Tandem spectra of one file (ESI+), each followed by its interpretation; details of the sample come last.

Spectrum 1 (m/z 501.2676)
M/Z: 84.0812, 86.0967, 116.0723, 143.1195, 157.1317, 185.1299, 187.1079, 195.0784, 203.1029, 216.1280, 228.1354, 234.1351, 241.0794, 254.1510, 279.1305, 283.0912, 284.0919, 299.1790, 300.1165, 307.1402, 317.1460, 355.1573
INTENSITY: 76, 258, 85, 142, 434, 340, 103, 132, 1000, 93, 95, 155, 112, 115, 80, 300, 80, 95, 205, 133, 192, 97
ann: C5H10N+, C5H12N+, -, -, -, -, C8H15N2O3+, C12H9N3+•, -, -, -, C11H16N5O+, -, -, C9H19N4O6+, -, -, -, C7H18N5O8+, -, C12H21N4O6+, C10H23N6O8+
Call: C21H37N6O8+; most likely C21H36N6O8 as [M+H]+. No structure assigned. Class: Polypeptides. (p = 0.94). Observed at 88 s.
Possible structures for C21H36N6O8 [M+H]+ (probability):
- CC(C)CC(NC(=O)C(C)N)C(=O)NC(CC(N)=O)C(=O)N1CCCC1C(=O)NC(CO)C(=O)O (in silico): 0.10
- not listed: 0.90

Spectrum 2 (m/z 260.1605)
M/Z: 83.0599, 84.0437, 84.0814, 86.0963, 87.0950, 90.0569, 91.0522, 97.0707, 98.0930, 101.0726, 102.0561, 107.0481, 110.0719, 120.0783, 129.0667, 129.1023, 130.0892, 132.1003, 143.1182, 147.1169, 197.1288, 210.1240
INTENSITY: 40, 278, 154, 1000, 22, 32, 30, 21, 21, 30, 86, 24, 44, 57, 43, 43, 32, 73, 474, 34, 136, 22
ann: -, C4H6NO+, C5H10N+, C5H12N+, -, -, -, -, -, -, -, -, C5H8N3+, -, C5H9N2O2+, C6H13N2O+, -, -, C7H15N2O+, -, C10H17N2O2+ (loss of CH5NO2), -
Call: C11H22N3O4+; most likely C11H21N3O4 as [M+H]+. No structure assigned. Class: Carboxylic acids and derivatives. (p = 0.98). Observed at 72 s.
Possible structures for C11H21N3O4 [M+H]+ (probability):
- Gly-Ile-Ala, CCC(C)C(NC(=O)CN)C(=O)NC(C)C(=O)O: 0.09
- Gly-Ala-Ile, CCC(C)C(NC(=O)C(C)NC(=O)CN)C(=O)O: 0.06
- Ala-Gly-Ile, CCC(C)C(NC(=O)CNC(=O)C(C)N)C(=O)O: 0.04
- Gly-Leu-Ala, CC(C)CC(NC(=O)CN)C(=O)NC(C)C(=O)O: 0.03
- not listed: 0.78

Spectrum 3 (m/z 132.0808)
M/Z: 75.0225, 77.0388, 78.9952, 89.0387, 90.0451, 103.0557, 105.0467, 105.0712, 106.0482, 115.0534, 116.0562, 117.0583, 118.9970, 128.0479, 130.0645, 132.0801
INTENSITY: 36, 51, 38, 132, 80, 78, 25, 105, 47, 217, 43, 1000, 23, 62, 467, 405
ann: -, C6H5+ (loss of C3H5N), -, C7H5+ (loss of C2H5N), -, -, -, -, -, C9H7+ (loss of NH3), -, C8H7N+•, -, -, -, precursor
Call: The ion is C9H10N+. Possibly formed in the source. (p = 1.00). Observed at 117 s.

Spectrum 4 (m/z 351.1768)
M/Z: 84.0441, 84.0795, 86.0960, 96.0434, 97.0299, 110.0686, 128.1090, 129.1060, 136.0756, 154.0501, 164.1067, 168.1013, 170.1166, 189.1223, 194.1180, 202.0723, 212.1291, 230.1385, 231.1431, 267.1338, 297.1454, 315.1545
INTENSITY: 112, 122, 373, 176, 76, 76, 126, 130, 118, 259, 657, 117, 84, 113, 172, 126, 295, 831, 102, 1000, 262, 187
ann: C4H6NO+, -, C5H12N+, C5H6NO+, -, -, -, -, C8H10NO+, C7H8NO3+, C10H14NO+, C9H14NO2+, C9H16NO2+, C8H17N2O3+, C11H16NO2+, -, C11H18NO3+, C11H20NO4+, -, C13H19N2O4+ (loss of CH8O4), C14H21N2O5+ (loss of 3 H2O), C14H23N2O6+ (loss of 2 H2O)
Call: C14H27N2O8+; most likely C14H26N2O8 as [M+H]+. No structure assigned. Class: Carboxylic acids and derivatives. (p = 0.97). Observed at 57 s.
Possible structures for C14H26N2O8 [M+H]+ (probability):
- CC(C)CC(NCC(=O)C(O)C(O)C(O)CO)C(=O)NCC(=O)O (in silico): 0.10
- CCC(C)C(NCC(=O)C(O)C(O)C(O)CO)C(=O)NCC(=O)O (in silico): 0.04
- not listed: 0.86

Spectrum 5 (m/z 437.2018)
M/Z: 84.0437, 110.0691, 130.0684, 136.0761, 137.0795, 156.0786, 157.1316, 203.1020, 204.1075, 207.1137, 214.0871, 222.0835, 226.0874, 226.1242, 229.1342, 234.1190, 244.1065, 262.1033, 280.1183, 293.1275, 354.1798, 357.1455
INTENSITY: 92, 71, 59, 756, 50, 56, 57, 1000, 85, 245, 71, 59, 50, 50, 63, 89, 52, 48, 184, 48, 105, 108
ann: C4H6NO+, -, -, C8H10NO+, -, -, -, C8H15N2O4+, -, C11H15N2O2+, C13H12NO2+, -, C14H12NO2+, -, C14H17N2O+, -, C13H14N3O2+, C9H16N3O6+, C14H18NO5+, C18H17N2O2+, -, C19H21N2O5+ (loss of CH8N2O2)
Call: C20H29N4O7+; most likely C20H28N4O7 as [M+H]+. No structure assigned. Class: Polypeptides. (p = 0.93). Observed at 86 s.

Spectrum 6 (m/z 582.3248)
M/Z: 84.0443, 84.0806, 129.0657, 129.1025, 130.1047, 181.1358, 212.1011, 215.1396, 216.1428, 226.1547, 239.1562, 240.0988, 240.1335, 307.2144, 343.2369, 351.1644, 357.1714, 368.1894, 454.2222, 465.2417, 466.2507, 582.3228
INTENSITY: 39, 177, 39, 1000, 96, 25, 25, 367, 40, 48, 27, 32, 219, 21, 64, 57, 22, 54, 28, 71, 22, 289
ann: -, C5H10N+, -, C6H13N2O+, -, -, -, C10H19N2O3+, -, C11H20N3O2+, -, -, C11H18N3O3+, -, C21H31N2O2+, -, -, C11H26N7O7+, -, -, -, precursor
Call: C26H44N7O8+; most likely C26H43N7O8 as [M+H]+. No structure assigned. Class: Polypeptides. (p = 0.97). Observed at 112 s.

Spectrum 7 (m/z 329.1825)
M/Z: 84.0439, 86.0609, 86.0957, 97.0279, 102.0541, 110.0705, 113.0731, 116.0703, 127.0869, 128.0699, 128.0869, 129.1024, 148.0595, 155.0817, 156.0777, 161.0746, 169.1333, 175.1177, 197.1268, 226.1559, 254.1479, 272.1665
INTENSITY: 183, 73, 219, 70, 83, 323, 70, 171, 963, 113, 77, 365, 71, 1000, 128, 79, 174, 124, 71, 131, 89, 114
ann: C4H6NO+, C4H8NO+, C5H12N+, C5H5O2+, C4H8NO2+, C5H8N3+, -, C5H10NO2+, C6H11N2O+, C6H10NO2+, -, C6H13N2O+, C5H10NO4+, C7H11N2O2+, -, -, C9H17N2O+, -, -, C11H20N3O2+, -, -
Call: C14H25N4O5+; most likely C14H24N4O5 as [M+H]+. No structure assigned. Class: Polypeptides. (p = 0.96). Observed at 61 s.
Possible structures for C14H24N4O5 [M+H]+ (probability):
- CC(C)C(NC(=O)C1CCCN1C(=O)CN)C(=O)NCC(=O)O (in silico): 0.13
- not listed: 0.87

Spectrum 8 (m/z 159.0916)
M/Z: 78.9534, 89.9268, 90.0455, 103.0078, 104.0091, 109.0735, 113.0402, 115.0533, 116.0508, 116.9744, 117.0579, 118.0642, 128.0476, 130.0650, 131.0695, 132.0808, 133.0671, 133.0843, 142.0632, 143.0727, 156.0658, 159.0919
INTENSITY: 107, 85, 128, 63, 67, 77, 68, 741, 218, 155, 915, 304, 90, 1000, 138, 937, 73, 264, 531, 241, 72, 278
ann: -, -, C7H6+•, -, -, -, -, C9H7+ (loss of CH4N2), -, -, C8H7N+•, C8H8N+ (loss of C2H3N), -, C9H8N+ (loss of CH3N), -, C9H10N+ (loss of HCN), -, -, -, C10H9N+•, -, precursor
Call: The ion is C10H11N2+. Class: Indoles and derivatives. (p = 1.00). Observed at 117 s.

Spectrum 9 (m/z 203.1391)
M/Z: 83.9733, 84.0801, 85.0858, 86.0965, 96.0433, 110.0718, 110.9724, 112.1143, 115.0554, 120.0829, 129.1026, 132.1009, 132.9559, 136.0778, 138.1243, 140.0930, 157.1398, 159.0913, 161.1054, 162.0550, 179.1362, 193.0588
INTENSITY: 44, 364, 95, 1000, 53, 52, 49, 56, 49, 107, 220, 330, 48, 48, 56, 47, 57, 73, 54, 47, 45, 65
ann: -, C5H10N+, -, C5H12N+, -, -, -, -, -, -, C6H13N2O+ (loss of C3H6O2), C6H14NO2+ (loss of C3H5NO), -, -, -, -, -, -, -, -, -, -
Call: C9H19N2O3+; most likely C9H18N2O3 as [M+H]+. No structure assigned. Class: Carboxylic acids and derivatives. (p = 0.94). Observed at 65 s.
Possible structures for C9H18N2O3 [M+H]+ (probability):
- Ala-Ile, CCC(C)C(NC(=O)C(C)N)C(=O)O: 0.23
- Ala-Leu, CC(C)CC(NC(=O)C(C)N)C(=O)O: 0.04
- not listed: 0.73

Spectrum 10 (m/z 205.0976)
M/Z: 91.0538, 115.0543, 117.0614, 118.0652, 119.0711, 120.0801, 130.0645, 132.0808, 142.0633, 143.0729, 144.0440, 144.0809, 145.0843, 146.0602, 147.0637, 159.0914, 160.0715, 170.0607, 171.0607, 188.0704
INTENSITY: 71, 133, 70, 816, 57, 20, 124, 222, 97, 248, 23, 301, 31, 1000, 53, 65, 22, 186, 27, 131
ann: C7H7+, C9H7+ (loss of C2H6N2O2), -, C8H8N+ (*c1c[nH]c2ccccc12), -, -, C9H8N+ indolylmethyl (quinolinium), C9H10N+ (*Cc1c[nH]c2ccccc12), -, C10H9N+•, -, C10H10N+ (loss of CH3NO2), -, C9H8NO+ (loss of C2H5NO), -, C10H11N2+ tryptophan immonium, -, C11H8NO+ (loss of H2O + NH3), -, C11H10NO2+ (loss of NH3)
Call: C11H12N2O2, seen as [M+H]+. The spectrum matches Tryptophan, NC(Cc1c[nH]c2ccccc12)C(=O)O (MSI level 2). Belongs to Indoles and derivatives. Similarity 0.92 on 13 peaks. Observed at 114 s.

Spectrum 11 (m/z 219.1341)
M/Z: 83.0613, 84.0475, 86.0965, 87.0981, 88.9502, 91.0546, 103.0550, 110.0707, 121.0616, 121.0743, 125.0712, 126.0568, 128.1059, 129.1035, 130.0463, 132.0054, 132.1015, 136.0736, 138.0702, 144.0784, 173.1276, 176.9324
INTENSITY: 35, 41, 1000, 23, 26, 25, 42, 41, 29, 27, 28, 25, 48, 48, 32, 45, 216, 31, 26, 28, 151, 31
ann: -, -, C5H12N+, -, -, -, C8H7+, -, -, -, -, -, -, -, -, -, C6H14NO2+ (loss of C3H5NO2), -, -, -, C8H17N2O2+ (loss of CH2O2), -
Call: C9H19N2O4+; most likely C9H18N2O4 as [M+H]+. No structure assigned. Class: Carboxylic acids and derivatives. (p = 0.93). Observed at 63 s.
Possible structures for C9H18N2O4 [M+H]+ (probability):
- Serylleucine, CC(C)CC(NC(=O)C(N)CO)C(=O)O: 0.30
- Ser-Ile, CCC(C)C(NC(=O)C(N)CO)C(=O)O: 0.06
- not listed: 0.64

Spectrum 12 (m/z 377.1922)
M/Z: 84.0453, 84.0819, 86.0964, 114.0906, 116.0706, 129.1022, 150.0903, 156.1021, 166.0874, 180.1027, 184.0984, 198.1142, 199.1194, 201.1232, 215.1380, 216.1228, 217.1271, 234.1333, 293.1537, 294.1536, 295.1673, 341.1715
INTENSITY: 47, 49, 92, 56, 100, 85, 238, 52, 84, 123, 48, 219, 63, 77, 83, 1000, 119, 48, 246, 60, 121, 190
ann: C4H6NO+, -, C5H12N+, C6H12NO+, C5H10NO2+, C6H13N2O+, -, C8H14NO2+, -, C10H14NO2+, -, C13H14N2+•, -, C9H17N2O3+, C10H19N2O3+, C10H18NO4+, -, C10H20NO5+, -, C12H24NO7+ (loss of C4H5NO), -, C16H25N2O6+ (loss of 2 H2O)
Call: C16H29N2O8+; most likely C16H28N2O8 as [M+H]+. No structure assigned. Class: Carboxylic acids and derivatives. (p = 0.96). Observed at 70 s.

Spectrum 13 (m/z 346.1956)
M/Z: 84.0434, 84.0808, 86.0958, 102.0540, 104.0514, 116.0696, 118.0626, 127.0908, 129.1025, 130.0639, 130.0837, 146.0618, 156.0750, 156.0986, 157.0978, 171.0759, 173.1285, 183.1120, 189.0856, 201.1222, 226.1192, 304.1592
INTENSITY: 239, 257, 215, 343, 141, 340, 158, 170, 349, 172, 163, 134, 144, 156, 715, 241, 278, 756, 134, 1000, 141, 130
ann: C4H6NO+, C5H10N+, C5H12N+, C4H8NO2+, -, -, -, -, C6H13N2O+, -, -, -, -, -, C7H13N2O2+, C7H11N2O3+, C8H17N2O2+, C9H15N2O2+, -, C9H17N2O3+, C10H16N3O3+, -
Call: C15H28N3O6+; most likely C15H27N3O6 as [M+H]+. No structure assigned. (p = 0.93). Observed at 121 s.

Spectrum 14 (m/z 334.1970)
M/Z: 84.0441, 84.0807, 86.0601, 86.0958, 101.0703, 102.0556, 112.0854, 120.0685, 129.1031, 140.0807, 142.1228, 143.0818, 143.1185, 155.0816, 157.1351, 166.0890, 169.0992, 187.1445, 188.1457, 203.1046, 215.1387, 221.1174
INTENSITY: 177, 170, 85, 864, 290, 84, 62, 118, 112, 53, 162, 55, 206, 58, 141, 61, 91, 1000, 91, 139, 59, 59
ann: C4H6NO+, C5H10N+, C4H8NO+, C5H12N+, C4H9N2O+, C4H8NO2+, -, C7H8N2+•, C6H13N2O+, -, C8H16NO+, C6H11N2O2+, C7H15N2O+, C7H11N2O2+, -, -, -, C9H19N2O2+, -, C11H13N3O+•, C10H19N2O3+, C13H17O3+
Call: C14H28N3O6+; most likely C14H27N3O6 as [M+H]+. No structure assigned. (p = 0.96). Observed at 72 s.
Possible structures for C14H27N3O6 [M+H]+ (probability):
- Leu-Thr-Thr, CC(C)CC(N)C(=O)NC(C(=O)NC(C(=O)O)C(C)O)C(C)O: 0.15
- Ile-Thr-Thr, CCC(C)C(N)C(=O)NC(C(=O)NC(C(=O)O)C(C)O)C(C)O: 0.09
- not listed: 0.76

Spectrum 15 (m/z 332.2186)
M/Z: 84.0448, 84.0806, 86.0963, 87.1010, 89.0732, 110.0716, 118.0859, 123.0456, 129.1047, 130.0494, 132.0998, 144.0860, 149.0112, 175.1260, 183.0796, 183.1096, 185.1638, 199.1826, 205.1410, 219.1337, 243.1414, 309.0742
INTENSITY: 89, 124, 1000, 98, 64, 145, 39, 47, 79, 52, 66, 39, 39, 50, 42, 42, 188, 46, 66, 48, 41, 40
ann: C4H6NO+, C5H10N+, C5H12N+, -, -, C5H8N3+, -, -, -, C5H8NO3+, -, -, -, -, -, -, C10H21N2O+, -, -, C9H19N2O4+, -, -
Call: The ion is C15H30N3O5+. (p = 0.97). Observed at 112 s.
Possible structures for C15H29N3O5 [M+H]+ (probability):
- Leu-Ser-Leu, CC(C)CC(N)C(=O)NC(CO)C(=O)NC(CC(C)C)C(=O)O: 0.05
- Ile-Ser-Ile, CCC(C)C(N)C(=O)NC(CO)C(=O)NC(C(=O)O)C(C)CC: 0.04
- Marimastat, CNC(=O)C(NC(=O)C(CC(C)C)C(O)C(=O)NO)C(C)(C)C: 0.03
- not listed: 0.88

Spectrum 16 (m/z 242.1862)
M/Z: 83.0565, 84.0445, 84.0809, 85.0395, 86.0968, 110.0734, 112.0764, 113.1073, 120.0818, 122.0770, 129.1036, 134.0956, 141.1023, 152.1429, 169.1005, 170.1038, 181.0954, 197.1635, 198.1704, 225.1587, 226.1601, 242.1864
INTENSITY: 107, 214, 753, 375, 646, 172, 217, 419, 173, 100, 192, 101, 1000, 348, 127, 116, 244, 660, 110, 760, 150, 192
ann: -, C4H6NO+, C5H10N+, C3H5N2O+, C5H12N+, -, C6H10NO+, C6H13N2+, -, -, -, C9H12N+, C7H13N2O+, C10H18N+ (loss of C2H6N2O2), -, -, -, -, -, C12H21N2O2+ (loss of NH3), -, precursor
Call: C12H24N3O2+; most likely C12H23N3O2 as [M+H]+. No structure assigned. Class: Carboxylic acids and derivatives. (p = 0.83). Observed at 76 s.
Possible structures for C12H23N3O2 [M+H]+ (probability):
- 3-(4-aminobutyl)-6-(2-methylpropyl)piperazine-2,5-dione, CC(C)CC1NC(=O)C(CCCCN)NC1=O: 0.27
- 3-(4-aminobutyl)-6-[(2S)-butan-2-yl]piperazine-2,5-dione, CCC(C)C1NC(=O)C(CCCCN)NC1=O (in silico): 0.08
- not listed: 0.65

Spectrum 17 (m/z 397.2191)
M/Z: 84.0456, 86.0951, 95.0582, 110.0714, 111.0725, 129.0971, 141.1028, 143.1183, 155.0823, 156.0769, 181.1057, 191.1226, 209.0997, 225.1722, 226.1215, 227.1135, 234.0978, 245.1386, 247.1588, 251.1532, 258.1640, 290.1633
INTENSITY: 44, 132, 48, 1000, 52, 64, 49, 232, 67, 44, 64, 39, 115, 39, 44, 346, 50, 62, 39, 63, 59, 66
ann: -, -, -, C5H8N3+, -, -, C7H13N2O+, C7H15N2O+, C7H11N2O2+, C6H10N3O2+, -, -, -, -, -, C9H15N4O3+, C10H12N5O2+, -, -, -, -, -
Call: C17H29N6O5+; most likely C17H28N6O5 as [M+H]+. No structure assigned. Class: Polypeptides. (p = 0.94). Observed at 61 s.
Possible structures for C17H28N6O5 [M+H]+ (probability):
- CC(C)CC(NC(=O)CN)C(=O)NC(Cc1cnc[nH]1)C(=O)NC(C)C(=O)O (in silico): 0.12
- CCC(C)C(NC(=O)CN)C(=O)NC(Cc1cnc[nH]1)C(=O)NC(C)C(=O)O (in silico): 0.10
- not listed: 0.78

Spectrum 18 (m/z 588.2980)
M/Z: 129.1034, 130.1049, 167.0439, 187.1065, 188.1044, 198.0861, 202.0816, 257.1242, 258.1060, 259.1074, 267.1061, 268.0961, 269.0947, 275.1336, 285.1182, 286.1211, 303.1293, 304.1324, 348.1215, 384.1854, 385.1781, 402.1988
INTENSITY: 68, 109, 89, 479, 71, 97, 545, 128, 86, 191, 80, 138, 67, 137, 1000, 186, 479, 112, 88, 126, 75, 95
ann: -, -, -, -, -, -, C7H12N3O4+, -, -, C14H15N2O3+, -, C16H14NO3+, -, -, -, -, -, -, -, -, C21H25N2O5+, C16H28N5O7+
Call: C24H42N7O10+; most likely C24H41N7O10 as [M+H]+. No structure assigned. Class: Carboxylic acids and derivatives. (p = 0.91). Observed at 121 s.

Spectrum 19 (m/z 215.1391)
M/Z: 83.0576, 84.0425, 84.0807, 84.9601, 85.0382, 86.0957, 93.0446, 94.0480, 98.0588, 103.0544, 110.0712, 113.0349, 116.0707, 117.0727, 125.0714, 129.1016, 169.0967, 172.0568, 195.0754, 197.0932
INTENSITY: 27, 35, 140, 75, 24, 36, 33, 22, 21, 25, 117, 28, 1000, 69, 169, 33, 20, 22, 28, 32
ann: -, -, C5H10N+, -, -, -, -, -, -, -, -, -, C5H10NO2+ (loss of C5H9NO), -, C6H9N2O+ (loss of C4H10O2), -, -, -, -, -
Call: C10H19N2O3+; most likely C10H18N2O3 as [M+H]+. No structure assigned. Class: Carboxylic acids and derivatives. (p = 0.94). Observed at 61 s.
Possible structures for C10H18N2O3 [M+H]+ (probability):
- Valylproline, CC(C)C(N)C(=O)N1CCCC1C(=O)O: 0.24
- not listed: 0.76

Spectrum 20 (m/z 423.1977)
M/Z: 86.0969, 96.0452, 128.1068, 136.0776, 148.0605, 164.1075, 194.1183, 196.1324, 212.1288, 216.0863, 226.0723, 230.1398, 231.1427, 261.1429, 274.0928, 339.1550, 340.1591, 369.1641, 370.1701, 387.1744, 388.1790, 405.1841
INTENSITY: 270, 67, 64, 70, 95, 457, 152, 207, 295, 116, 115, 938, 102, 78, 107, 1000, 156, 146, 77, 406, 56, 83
ann: C5H12N+, C5H6NO+, C7H14NO+, -, C5H10NO4+, C10H14NO+, C11H16NO2+, C11H18NO2+, C11H18NO3+, C9H14NO5+, C10H12NO5+, C11H20NO4+, -, C11H21N2O5+, C11H16NO7+, C16H23N2O6+ (loss of CH8O4), -, C17H25N2O7+ (loss of 3 H2O), C14H28NO10+ (loss of C3H3N), C17H27N2O8+ (loss of 2 H2O), -, -
Call: C17H31N2O10+; most likely C17H30N2O10 as [M+H]+. No structure assigned. Class: Carboxylic acids and derivatives. (p = 0.94). Observed at 55 s.
Possible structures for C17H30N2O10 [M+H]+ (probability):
- N-Fructosyl isoleucylglutamate, CCC(C)C(NCC1(O)OCC(O)C(O)C1O)C(=O)NC(CCC(=O)O)C(=O)O: 0.14
- CC(C)CC(NCC(=O)C(O)C(O)C(O)CO)C(=O)NC(CCC(=O)O)C(=O)O (in silico): 0.10
- not listed: 0.76

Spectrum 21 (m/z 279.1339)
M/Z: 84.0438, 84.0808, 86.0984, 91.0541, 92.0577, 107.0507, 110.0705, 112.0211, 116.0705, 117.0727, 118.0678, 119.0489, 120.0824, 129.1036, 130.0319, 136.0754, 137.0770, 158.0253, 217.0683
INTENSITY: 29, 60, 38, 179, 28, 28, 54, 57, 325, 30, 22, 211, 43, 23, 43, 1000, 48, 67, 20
ann: C4H6NO+, C5H10N+, -, C7H7+, -, -, -, -, C5H10NO2+, -, -, C8H7O+, -, -, -, C8H10NO+, -, -, -
Call: C14H18N2O4, [M+H]+: tyrosyl-proline or an isomer (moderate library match). NC(Cc1ccc(O)cc1)C(=O)N1CCCC1C(=O)O. Compound class: Organic acids and derivatives / Carboxylic acids and derivatives. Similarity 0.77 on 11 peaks. Observed at 94 s.

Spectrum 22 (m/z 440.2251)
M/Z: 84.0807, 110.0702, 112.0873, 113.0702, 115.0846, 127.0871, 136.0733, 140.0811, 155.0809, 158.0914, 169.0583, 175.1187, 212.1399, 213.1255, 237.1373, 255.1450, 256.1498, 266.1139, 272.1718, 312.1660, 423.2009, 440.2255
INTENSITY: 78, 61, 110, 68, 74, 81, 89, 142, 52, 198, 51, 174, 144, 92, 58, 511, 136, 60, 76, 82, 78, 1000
ann: C5H10N+, -, C5H10N3+, C5H9N2O+, -, C6H11N2O+, -, C6H10N3O+, C7H11N2O2+, -, -, C6H15N4O2+, C10H18N3O2+, C13H15N3+•, -, C11H19N4O3+, -, C12H16N3O4+, C11H22N5O3+, C13H22N5O4+, C18H27N6O6+ (loss of NH3), precursor
Call: C18H30N7O6+; most likely C18H29N7O6 as [M+H]+. No structure assigned. Class: Polypeptides. (p = 0.95). Observed at 58 s.
Possible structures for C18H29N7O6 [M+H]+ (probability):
- N=C(N)NCCCC(NC(=O)C1CCCN1C(=O)CNC(=O)C1CCC(=O)N1)C(=O)O (in silico): 0.16
- not listed: 0.84

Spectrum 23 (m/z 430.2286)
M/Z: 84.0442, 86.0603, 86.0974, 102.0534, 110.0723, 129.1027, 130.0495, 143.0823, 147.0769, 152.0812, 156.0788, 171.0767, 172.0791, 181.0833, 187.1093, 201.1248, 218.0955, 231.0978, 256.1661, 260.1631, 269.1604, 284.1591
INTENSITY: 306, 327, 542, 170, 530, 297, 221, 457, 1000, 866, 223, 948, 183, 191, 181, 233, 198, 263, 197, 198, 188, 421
ann: C4H6NO+, C4H8NO+, C5H12N+, -, -, C6H13N2O+, C5H8NO3+, C6H11N2O2+, C5H11N2O3+, C7H10N3O+, -, C7H11N2O3+, -, -, C11H13N3+•, C12H15N3+•, C16H12N+, C9H15N2O5+, C12H22N3O3+, -, -, C13H22N3O4+
Call: C18H32N5O7+; most likely C18H31N5O7 as [M+H]+. No structure assigned. (p = 0.94). Observed at 79 s.

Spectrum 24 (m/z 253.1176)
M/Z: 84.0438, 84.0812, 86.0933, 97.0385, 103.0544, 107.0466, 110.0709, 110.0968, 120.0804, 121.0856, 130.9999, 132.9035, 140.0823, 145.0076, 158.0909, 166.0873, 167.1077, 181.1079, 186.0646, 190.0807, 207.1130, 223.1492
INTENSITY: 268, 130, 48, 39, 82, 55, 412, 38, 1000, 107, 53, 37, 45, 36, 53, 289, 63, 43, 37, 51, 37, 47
ann: C4H6NO+, C5H10N+, -, -, C8H7+, -, -, -, C8H10N+, -, -, -, -, -, -, -, -, -, -, -, -, -
Call: C12H17N2O4+; most likely C12H16N2O4 as [M+H]+. No structure assigned. Class: Carboxylic acids and derivatives. (p = 0.98). Observed at 97 s.
Possible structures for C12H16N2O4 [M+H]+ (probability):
- Ser-phe, NC(CO)C(=O)NC(Cc1ccccc1)C(=O)O: 0.15
- H-Phe-Ser-OH, NC(Cc1ccccc1)C(=O)NC(CO)C(=O)O: 0.05
- not listed: 0.80

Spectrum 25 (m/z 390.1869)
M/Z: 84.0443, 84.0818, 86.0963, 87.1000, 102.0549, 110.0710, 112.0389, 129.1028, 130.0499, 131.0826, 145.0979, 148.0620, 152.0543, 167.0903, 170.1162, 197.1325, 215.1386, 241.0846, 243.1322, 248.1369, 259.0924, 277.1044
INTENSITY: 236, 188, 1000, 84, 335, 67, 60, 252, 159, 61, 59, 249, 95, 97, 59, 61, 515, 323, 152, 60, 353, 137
ann: C4H6NO+, -, C5H12N+, -, C4H8NO2+, C5H8N3+, C5H6NO2+, C6H13N2O+, C5H8NO3+, -, C6H13N2O2+, -, -, -, -, C15H17+, C10H19N2O3+, -, -, -, C10H15N2O6+, C10H17N2O7+
Call: C16H28N3O8+; most likely C16H27N3O8 as [M+H]+. No structure assigned. Class: Polypeptides. (p = 0.96). Observed at 70 s.
Possible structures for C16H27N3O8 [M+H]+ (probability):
- Ile-Glu-Glu, CCC(C)C(N)C(=O)NC(CCC(=O)O)C(=O)NC(CCC(=O)O)C(=O)O: 0.08
- Leu-Glu-Glu, CC(C)CC(N)C(=O)NC(CCC(=O)O)C(=O)NC(CCC(=O)O)C(=O)O: 0.06
- not listed: 0.86

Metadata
Sample origin: Lactobacillus gasseri
Acquired on: maXis
Study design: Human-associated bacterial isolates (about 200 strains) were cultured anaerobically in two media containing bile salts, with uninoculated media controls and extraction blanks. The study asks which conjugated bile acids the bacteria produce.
This injection: method: polar C18 reverse phase, positive ESI, maXis Q-ToF; material: bacterial culture; medium: reinforced clostridial medium with bile salts; strain: Lactobacillus gasseri EX336960VC03; extract: methanol; time: 72 h anaerobic incubation
Dataset: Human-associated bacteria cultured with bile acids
